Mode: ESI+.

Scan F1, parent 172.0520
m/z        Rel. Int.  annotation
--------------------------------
72.0445    13
122.0601   11
136.0757   13
137.0836   29
154.0418   466        C8H9ClN+ loss of H2O
155.0496   999        C8H10ClN+•
Identity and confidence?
Ion C8H11ClNO+, likely [M+H]+ of C8H10ClNO; structure open. (p = 0.97).
Structure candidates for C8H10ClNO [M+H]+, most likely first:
  4-chloro-N,N-dimethylbenzeneamine oxide, C[N+](C)([O-])c1ccc(Cl)cc1, p=12%
  none of these, p=88%

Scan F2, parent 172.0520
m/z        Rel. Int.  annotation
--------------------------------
72.0443    18
91.0543    10
119.0729   11
122.0600   16
136.0757   16
137.0835   13
154.0418   999        C8H9ClN+ loss of H2O
155.0496   504        C8H10ClN+•
Which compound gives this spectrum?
Ion C8H11ClNO+, likely [M+H]+ of C8H10ClNO; structure open. (p = 0.98).
Structure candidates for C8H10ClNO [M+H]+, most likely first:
  4-chloro-N,N-dimethylbenzeneamine oxide, C[N+](C)([O-])c1ccc(Cl)cc1, p=12%
  none of these, p=88%

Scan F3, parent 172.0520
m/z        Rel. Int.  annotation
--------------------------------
55.0543    12
72.0444    11
118.0650   50         C8H8N+ loss of H3ClO
119.0729   56
122.0599   11
139.0181   33
154.0418   999        C8H9ClN+ loss of H2O
155.0496   141        C8H10ClN+•
Best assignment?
Ion C8H11ClNO+, likely [M+H]+ of C8H10ClNO; structure open. (p = 0.97).
Structure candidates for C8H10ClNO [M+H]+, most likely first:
  4-chloro-N,N-dimethylbenzeneamine oxide, C[N+](C)([O-])c1ccc(Cl)cc1, p=12%
  none of these, p=88%

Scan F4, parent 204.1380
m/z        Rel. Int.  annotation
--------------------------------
58.0652    18
65.0386    32
68.0495    29
86.0601    21
91.0542    999        C7H7+ loss of C6H11NO
What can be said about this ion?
Formula only (level 4): C13H17NO, [M+H]+.

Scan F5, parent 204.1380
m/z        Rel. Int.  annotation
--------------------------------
58.0653    13
68.0495    63         C4H6N+ loss of C9H12O
86.0601    313        C4H8NO+ loss of C9H10
91.0542    999        C7H7+ loss of C6H11NO
119.0856   128        C9H11+ loss of C4H7NO
204.1384   87         C13H18NO+ precursor
What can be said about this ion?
The ion is C13H18NO+. (p = 1.00).
Structure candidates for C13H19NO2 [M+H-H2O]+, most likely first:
  4-(1-phenylpropan-2-ylamino)butanoic acid, CC(Cc1ccccc1)NCCCC(=O)O (in silico), p=11%
  none of these, p=89%

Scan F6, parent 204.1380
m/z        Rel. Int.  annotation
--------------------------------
58.0653    18
68.0495    67         C4H6N+ loss of C9H12O
86.0601    137        C4H8NO+ loss of C9H10
91.0543    999        C7H7+ loss of C6H11NO
119.0855   22
Annotation?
The ion is C13H18NO+. (p = 1.00).
Structure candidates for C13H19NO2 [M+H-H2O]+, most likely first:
  4-(1-phenylpropan-2-ylamino)butanoic acid, CC(Cc1ccccc1)NCCCC(=O)O (in silico), p=11%
  none of these, p=89%

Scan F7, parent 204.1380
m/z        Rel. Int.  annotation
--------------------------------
58.0652    21
65.0384    11
68.0495    50         C4H6N+ loss of C9H12O
86.0601    51         C4H8NO+ loss of C9H10
91.0542    999        C7H7+ loss of C6H11NO
What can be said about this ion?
The ion is C13H18NO+. (p = 1.00).
Structure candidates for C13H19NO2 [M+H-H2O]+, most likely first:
  4-(1-phenylpropan-2-ylamino)butanoic acid, CC(Cc1ccccc1)NCCCC(=O)O (in silico), p=11%
  none of these, p=89%

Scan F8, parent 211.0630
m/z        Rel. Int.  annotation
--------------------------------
67.0543    15
72.0444    494        C3H6NO+ loss of C7H6ClN
81.0699    22
91.0545    22
93.0701    26
95.0856    38
105.0696   19
107.0858   26
109.0644   22
119.0728   38
123.0804   19
138.0103   15
140.0262   999        C7H7ClN+ loss of C3H5NO
154.0417   237        C8H9ClN+ loss of C2H3NO
182.0367   160        C9H9ClNO+ loss of CH3N
183.0685   123        C9H12ClN2+ loss of CO
211.0634   231        C10H12ClN2O+ precursor
Which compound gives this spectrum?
Ion C10H12ClN2O+, likely [M+H]+ of C10H11ClN2O; structure open. Likely class: Carboxylic acids and derivatives. (p = 1.00).
Structure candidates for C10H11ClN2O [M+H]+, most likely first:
  1-(2-chlorophenyl)piperazin-2-one, O=C1CNCCN1c1ccccc1Cl, p=12%
  1-(3-chlorophenyl)piperazin-2-one, O=C1CNCCN1c1cccc(Cl)c1, p=4%
  none of these, p=84%

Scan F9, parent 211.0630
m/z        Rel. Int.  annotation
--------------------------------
72.0443    349        C3H6NO+ loss of C7H6ClN
79.0543    16
81.0700    35
91.0541    24
95.0854    28
105.0700   24
107.0852   22
117.0575   22
118.0652   32
119.0729   109        C8H9N+•
125.0153   20
138.0103   34
140.0261   999        C7H7ClN+ loss of C3H5NO
154.0419   328        C8H9ClN+ loss of C2H3NO
182.0364   78         C9H9ClNO+ loss of CH3N
Identity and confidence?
Ion C10H12ClN2O+, likely [M+H]+ of C10H11ClN2O; structure open. Likely class: Carboxylic acids and derivatives. (p = 0.97).
Structure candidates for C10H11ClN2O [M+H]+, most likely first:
  1-(2-chlorophenyl)piperazin-2-one, O=C1CNCCN1c1ccccc1Cl, p=12%
  1-(3-chlorophenyl)piperazin-2-one, O=C1CNCCN1c1cccc(Cl)c1, p=4%
  none of these, p=84%

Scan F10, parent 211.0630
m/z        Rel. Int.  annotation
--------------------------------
72.0445    227        C3H6NO+ loss of C7H6ClN
79.0540    26
81.0700    102        C6H9+ loss of C4H3ClN2O
91.0543    55         C7H7+ loss of C3H5ClN2O
93.0698    36
95.0491    95         C6H7O+ loss of C4H5ClN2
95.0853    40
105.0448   25
107.0853   33
109.0645   28
118.0653   281        C8H8N+ loss of C2H4ClNO
119.0730   218        C8H9N+•
123.0805   29
125.0150   44         C7H6Cl+ loss of C3H6N2O
138.0106   50         C7H5ClN+ loss of C3H7NO
140.0262   999        C7H7ClN+ loss of C3H5NO
154.0417   272        C8H9ClN+ loss of C2H3NO
Annotation?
Ion C10H12ClN2O+, likely [M+H]+ of C10H11ClN2O; structure open. Likely class: Carboxylic acids and derivatives. (p = 0.98).
Structure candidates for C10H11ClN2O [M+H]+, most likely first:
  1-(2-chlorophenyl)piperazin-2-one, O=C1CNCCN1c1ccccc1Cl, p=17%
  none of these, p=83%

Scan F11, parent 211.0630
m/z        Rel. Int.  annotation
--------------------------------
67.0544    84         C5H7+ loss of C5H5ClN2O
72.0444    172        C3H6NO+ loss of C7H6ClN
79.0543    82         C6H7+ loss of C4H5ClN2O
81.0700    65         C6H9+ loss of C4H3ClN2O
91.0542    195        C7H7+ loss of C3H5ClN2O
95.0492    242        C6H7O+ loss of C4H5ClN2
95.0858    40
105.0449   79         C6H5N2+ loss of C4H7ClO
105.0699   54         C8H9+ loss of C2H3ClN2O
117.0569   52
118.0652   581        C8H8N+ loss of C2H4ClNO
119.0730   245        C8H9N+•
125.0151   134        C7H6Cl+ loss of C3H6N2O
140.0262   999        C7H7ClN+ loss of C3H5NO
154.0419   185        C8H9ClN+ loss of C2H3NO
What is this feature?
Ion C10H12ClN2O+, likely [M+H]+ of C10H11ClN2O; structure open. Likely class: Carboxylic acids and derivatives. (p = 0.98).
Structure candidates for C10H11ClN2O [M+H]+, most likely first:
  1-(2-chlorophenyl)piperazin-2-one, O=C1CNCCN1c1ccccc1Cl, p=17%
  none of these, p=83%

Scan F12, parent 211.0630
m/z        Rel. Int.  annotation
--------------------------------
67.0542    999        C5H7+ loss of C5H5ClN2O
79.0542    994        C6H7+ loss of C4H5ClN2O
81.0698    892        C6H9+ loss of C4H3ClN2O
83.0493    315        C5H7O+ loss of C5H5ClN2
91.0542    872        C7H7+ loss of C3H5ClN2O
93.0697    321        C7H9+ loss of C3H3ClN2O
95.0490    361        C6H7O+ loss of C4H5ClN2
95.0856    201        C7H11+ loss of C3HClN2O
105.0697   420        C8H9+ loss of C2H3ClN2O
107.0855   337        C8H11+ loss of C2HClN2O
109.0649   305        C7H9O+ loss of C3H3ClN2
138.0106   911        C7H5ClN+ loss of C3H7NO
Identity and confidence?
Tentative composition C10H12ClN2O+. (p = 0.69).

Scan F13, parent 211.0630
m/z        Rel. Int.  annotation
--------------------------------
67.0542    356        C5H7+ loss of C5H5ClN2O
79.0541    945        C6H7+ loss of C4H5ClN2O
81.0699    298        C6H9+ loss of C4H3ClN2O
83.0490    183        C5H7O+ loss of C5H5ClN2
91.0539    999        C7H7+ loss of C3H5ClN2O
95.0489    370        C6H7O+ loss of C4H5ClN2
105.0698   290        C8H9+ loss of C2H3ClN2O
138.0106   315        C7H5ClN+ loss of C3H7NO
Which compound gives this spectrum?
Tentative composition C10H12ClN2O+. (p = 0.69).

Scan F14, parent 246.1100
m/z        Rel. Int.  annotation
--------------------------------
60.0444    128        C2H6NO+ loss of C10H9F3
70.0652    15
91.0543    22
103.0540   11
109.0449   562        C7H6F+ loss of C5H9F2NO
115.0544   18
116.0620   27
117.0699   16
127.0354   110        C7H5F2+ loss of C5H10FNO
137.0398   17
139.0354   66         C8H5F2+ loss of C4H10FNO
141.0512   21
144.0806   11
146.0528   35
147.0355   48
147.0605   39
155.0603   22
159.0417   999        C8H6F3+ loss of C4H9NO
167.0668   43
What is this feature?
Ion C12H15F3NO+, likely [M+H]+ of C12H14F3NO; structure open. Likely class: Benzene and substituted derivatives. (p = 0.89).

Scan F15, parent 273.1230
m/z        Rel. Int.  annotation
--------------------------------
71.0491    775        C4H7O+
81.0335    81         C5H5O+ loss of C10H12N2O2
99.0440    537        C5H7O2+ loss of C10H10N2O
131.0602   40
132.0682   257        C8H8N2+•
144.0682   126        C9H8N2+•
145.0760   251        C9H9N2+ loss of C6H8O3
158.0476   43
159.0679   59
160.0631   164        C9H8N2O+•
169.0757   37
171.0915   47         C11H11N2+ loss of C4H6O3
173.0708   32
174.0554   124        C10H8NO2+ loss of C5H9NO
174.0786   170        C10H10N2O+•
175.0866   501        C10H11N2O+ loss of C5H6O2
183.0917   77         C12H11N2+ loss of C3H6O3
184.0632   37
184.0995   71
185.0707   49         C11H9N2O+ loss of C4H8O2
186.0783   83
193.0760   157        C13H9N2+ loss of C2H8O3
194.0838   259        C13H10N2+•
197.0707   304        C12H9N2O+ loss of C3H8O2
198.0785   68
199.0865   370        C12H11N2O+ loss of C3H6O2
200.0942   83
211.0865   999        C13H11N2O+ loss of C2H6O2
212.0943   211        C13H12N2O+•
213.1022   88         C13H13N2O+ loss of C2H4O2
222.0785   85
227.1179   215        C14H15N2O+ loss of CH2O2
230.1041   39
236.0944   100
237.1021   146        C15H13N2O+ loss of 2 H2O
273.1231   66         C15H17N2O3+ precursor
Best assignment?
Ion C15H17N2O3+, likely [M+H]+ of C15H16N2O3; structure open. Likely class: Quinolines and derivatives. (p = 0.98).
Structure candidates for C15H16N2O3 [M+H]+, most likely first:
  4-[(6-methoxyquinolin-8-yl)amino]pent-4-enoic acid, C=C(CCC(=O)O)Nc1cc(OC)cc2cccnc12, p=49%
  COc1cc(NC(=O)CCC(C)=O)c2ncccc2c1 (in silico), p=3%
  none of these, p=48%

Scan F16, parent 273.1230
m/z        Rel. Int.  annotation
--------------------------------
71.0491    414        C4H7O+
81.0335    43         C5H5O+ loss of C10H12N2O2
99.0440    148        C5H7O2+ loss of C10H10N2O
117.0572   70
130.0650   93         C9H8N+ loss of C6H9NO3
131.0603   114        C8H7N2+ loss of C7H10O3
132.0681   414        C8H8N2+•
134.0599   38
142.0525   48
144.0683   150        C9H8N2+•
145.0760   344        C9H9N2+ loss of C6H8O3
156.0680   100        C10H8N2+•
157.0760   37
158.0601   37
159.0679   55
160.0630   113        C9H8N2O+•
169.0760   120        C11H9N2+ loss of C4H8O3
170.0835   40
171.0915   42         C11H11N2+ loss of C4H6O3
174.0551   125        C10H8NO2+ loss of C5H9NO
174.0784   59
175.0864   134        C10H11N2O+ loss of C5H6O2
183.0916   153        C12H11N2+ loss of C3H6O3
184.0628   93
184.0995   58
185.0704   38
193.0760   288        C13H9N2+ loss of C2H8O3
194.0837   138        C13H10N2+•
195.0916   41         C13H11N2+ loss of C2H6O3
197.0708   350        C12H9N2O+ loss of C3H8O2
198.0787   67
199.0864   301        C12H11N2O+ loss of C3H6O2
211.0865   999        C13H11N2O+ loss of C2H6O2
212.0943   53
213.1024   49         C13H13N2O+ loss of C2H4O2
236.0942   44
Best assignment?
Ion C15H17N2O3+, likely [M+H]+ of C15H16N2O3; structure open. Likely class: Quinolines and derivatives. (p = 0.98).
Structure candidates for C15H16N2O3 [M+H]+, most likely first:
  4-[(6-methoxyquinolin-8-yl)amino]pent-4-enoic acid, C=C(CCC(=O)O)Nc1cc(OC)cc2cccnc12, p=49%
  COc1cc(NC(=O)CCC(C)=O)c2ncccc2c1 (in silico), p=3%
  none of these, p=48%

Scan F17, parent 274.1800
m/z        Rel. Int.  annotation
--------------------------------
55.0180    73         C3H3O+
58.0652    999        C3H8N+
121.0649   511        C8H9O+ loss of C9H15NO
144.0575   44
171.0806   81         C12H11O+ loss of C5H13NO
179.0856   209        C14H11+ loss of C3H13NO2
Which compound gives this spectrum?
The ion is C17H24NO2+. Likely class: Phenol ethers. (p = 1.00).

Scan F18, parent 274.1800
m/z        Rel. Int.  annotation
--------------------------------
55.0180    105        C3H3O+
58.0652    999        C3H8N+
91.0542    103        C7H7+ loss of C10H17NO2
121.0649   556        C8H9O+ loss of C9H15NO
179.0861   112        C14H11+ loss of C3H13NO2
What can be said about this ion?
The ion is C17H24NO2+. Likely class: Phenol ethers. (p = 1.00).
